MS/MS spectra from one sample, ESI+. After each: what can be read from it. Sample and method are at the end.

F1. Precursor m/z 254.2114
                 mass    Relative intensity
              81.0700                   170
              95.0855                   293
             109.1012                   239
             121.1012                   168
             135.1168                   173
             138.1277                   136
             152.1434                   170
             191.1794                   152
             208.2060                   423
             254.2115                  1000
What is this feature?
The ion is C15H28NO2+. Retention time: 533 s.
Assigned peaks: 81.0700 C6H9+; 95.0855 C7H11+; 109.1012 C8H13+; 121.1012 C9H13+; 135.1168 C10H15+; 138.1277 C9H16N+; 152.1434 C10H18N+; 191.1794 C14H23+; 208.2060 C14H26N+; 254.2115 C15H28NO2+ (precursor)

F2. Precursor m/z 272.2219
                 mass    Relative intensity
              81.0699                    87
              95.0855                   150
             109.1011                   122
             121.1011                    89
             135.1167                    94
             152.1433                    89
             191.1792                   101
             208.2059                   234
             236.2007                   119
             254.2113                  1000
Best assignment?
Ion C15H30NO3+, likely [M+H]+ of C15H29NO3; structure open. Retention time: 533 s.
Structure candidates for C15H29NO3 [M+H]+, most likely first: 15-amino-15-oxopentadecanoic acid, NC(=O)CCCCCCCCCCCCCC(=O)O (in silico) (0.16); other (0.84)
Assigned peaks: 81.0699 C6H9+; 95.0855 C7H11+; 109.1011 C8H13+; 121.1011 C9H13+; 135.1167 C10H15+; 152.1433 C10H18N+; 191.1792 C14H23+; 208.2059 C14H26N+; 236.2007 C15H26NO+; 254.2113 C15H28NO2+

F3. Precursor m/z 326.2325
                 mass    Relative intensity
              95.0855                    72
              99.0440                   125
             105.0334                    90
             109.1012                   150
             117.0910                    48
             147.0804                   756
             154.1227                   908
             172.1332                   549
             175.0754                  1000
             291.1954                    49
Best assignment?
The ion is C18H32NO4+. Retention time: 535 s.
Assigned peaks: 95.0855 C7H11+; 99.0440 C5H7O2+; 105.0334 C7H5O+; 109.1012 C8H13+; 117.0910 C6H13O2+; 147.0804 C10H11O+; 154.1227 C9H16NO+; 172.1332 C9H18NO2+; 175.0754 C11H11O2+; 291.1954 C18H27O3+

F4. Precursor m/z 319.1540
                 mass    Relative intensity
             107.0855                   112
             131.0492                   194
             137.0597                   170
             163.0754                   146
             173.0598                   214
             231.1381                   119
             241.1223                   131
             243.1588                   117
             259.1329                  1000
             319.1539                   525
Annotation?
The ion is C18H23O5+. Retention time: 537 s.
Assigned peaks: 107.0855 C8H11+; 131.0492 C9H7O+; 137.0597 C8H9O2+; 163.0754 C10H11O2+; 173.0598 C11H9O2+; 231.1381 C15H19O2+; 241.1223 C16H17O2+; 259.1329 C16H19O3+; 319.1539 C18H23O5+ (precursor)

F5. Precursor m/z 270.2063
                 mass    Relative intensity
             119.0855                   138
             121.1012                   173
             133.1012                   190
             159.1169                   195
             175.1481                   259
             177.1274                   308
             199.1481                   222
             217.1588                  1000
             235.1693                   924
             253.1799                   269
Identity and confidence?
Ion C15H28NO3+, likely [M+NH4]+ of C15H24O3; structure open. Retention time: 537 s.
Assigned peaks: 119.0855 C9H11+; 121.1012 C9H13+; 133.1012 C10H13+; 159.1169 C12H15+; 175.1481 C13H19+; 177.1274 C12H17O+; 199.1481 C15H19+; 217.1588 C15H21O+; 235.1693 C15H23O2+; 253.1799 C15H25O3+

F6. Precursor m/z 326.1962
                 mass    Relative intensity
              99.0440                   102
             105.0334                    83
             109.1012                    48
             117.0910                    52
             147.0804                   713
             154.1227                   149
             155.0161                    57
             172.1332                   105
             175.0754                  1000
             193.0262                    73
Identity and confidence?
Ion C17H28NO5+, likely [M+NH4]+ of C17H24O5; structure open. Retention time: 537 s.
Structure candidates for C17H24O5 [M+NH4]+, most likely first: CCOCCOCCOC(=O)CCCC(=O)c1ccccc1 (in silico) (0.12); other (0.88)
Assigned peaks: 99.0440 C5H7O2+; 105.0334 C7H5O+; 109.1012 C8H13+; 117.0910 C6H13O2+; 147.0804 C10H11O+; 154.1227 C9H16NO+; 172.1332 C9H18NO2+; 175.0754 C11H11O2+

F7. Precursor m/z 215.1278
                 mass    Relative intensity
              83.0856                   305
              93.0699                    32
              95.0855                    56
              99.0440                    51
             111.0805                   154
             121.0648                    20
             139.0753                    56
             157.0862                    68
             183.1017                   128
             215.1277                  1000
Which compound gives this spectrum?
The ion is C11H19O4+. Retention time: 538 s.
Assigned peaks: 83.0856 C6H11+; 93.0699 C7H9+; 95.0855 C7H11+; 99.0440 C5H7O2+; 111.0805 C7H11O+; 121.0648 C8H9O+; 139.0753 C8H11O2+; 157.0862 C8H13O3+; 183.1017 C10H15O3+; 215.1277 C11H19O4+ (precursor)

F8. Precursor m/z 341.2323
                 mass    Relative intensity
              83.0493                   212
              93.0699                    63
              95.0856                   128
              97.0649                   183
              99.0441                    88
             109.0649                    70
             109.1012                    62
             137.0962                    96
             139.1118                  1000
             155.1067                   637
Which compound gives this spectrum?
The ion is C19H33O5+. Retention time: 539 s.
Assigned peaks: 83.0493 C5H7O+; 93.0699 C7H9+; 95.0856 C7H11+; 97.0649 C6H9O+; 99.0441 C5H7O2+; 109.0649 C7H9O+; 109.1012 C8H13+; 137.0962 C9H13O+; 139.1118 C9H15O+; 155.1067 C9H15O2+

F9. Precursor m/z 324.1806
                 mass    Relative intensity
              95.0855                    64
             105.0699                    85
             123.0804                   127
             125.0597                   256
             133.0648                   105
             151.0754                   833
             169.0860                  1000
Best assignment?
The ion is C17H26NO5+. Retention time: 542 s.
Assigned peaks: 95.0855 C7H11+; 105.0699 C8H9+; 123.0804 C8H11O+; 125.0597 C7H9O2+; 133.0648 C9H9O+; 151.0754 C9H11O2+; 169.0860 C9H13O3+

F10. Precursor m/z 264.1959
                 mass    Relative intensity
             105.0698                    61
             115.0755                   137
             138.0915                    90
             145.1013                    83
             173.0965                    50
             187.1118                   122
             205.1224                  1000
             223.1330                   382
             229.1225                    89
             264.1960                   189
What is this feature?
The ion is C16H26NO2+. Retention time: 543 s.
Assigned peaks: 105.0698 C8H9+; 115.0755 C6H11O2+; 138.0915 C8H12NO+; 145.1013 C11H13+; 187.1118 C13H15O+; 205.1224 C13H17O2+; 264.1960 C16H26NO2+ (precursor)

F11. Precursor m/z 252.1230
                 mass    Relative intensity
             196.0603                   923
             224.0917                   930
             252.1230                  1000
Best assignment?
The ion is C13H18NO4+. Retention time: 545 s.
Assigned peaks: 196.0603 C9H10NO4+; 224.0917 C11H14NO4+; 252.1230 C13H18NO4+ (precursor)

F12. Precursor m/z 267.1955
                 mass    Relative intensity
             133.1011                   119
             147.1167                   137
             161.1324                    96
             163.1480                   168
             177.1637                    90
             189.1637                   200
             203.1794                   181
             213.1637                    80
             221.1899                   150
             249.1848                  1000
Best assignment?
Ion C16H27O3+, likely [M+H]+ of C16H26O3; structure open. Retention time: 546 s.
Assigned peaks: 133.1011 C10H13+; 147.1167 C11H15+; 161.1324 C12H17+; 163.1480 C12H19+; 177.1637 C13H21+; 189.1637 C14H21+; 203.1794 C15H23+; 213.1637 C16H21+; 221.1899 C15H25O+; 249.1848 C16H25O2+

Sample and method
Source given for the study: environmental samples
Mass spectrometer: Q Exactive
Study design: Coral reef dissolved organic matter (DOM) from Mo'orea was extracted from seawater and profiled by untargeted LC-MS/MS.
Material: seawater DOM (PPL extract)
Setting: coral reef, Mo'orea
Method: Q Exactive LC-MS/MS, PPL extract
Title: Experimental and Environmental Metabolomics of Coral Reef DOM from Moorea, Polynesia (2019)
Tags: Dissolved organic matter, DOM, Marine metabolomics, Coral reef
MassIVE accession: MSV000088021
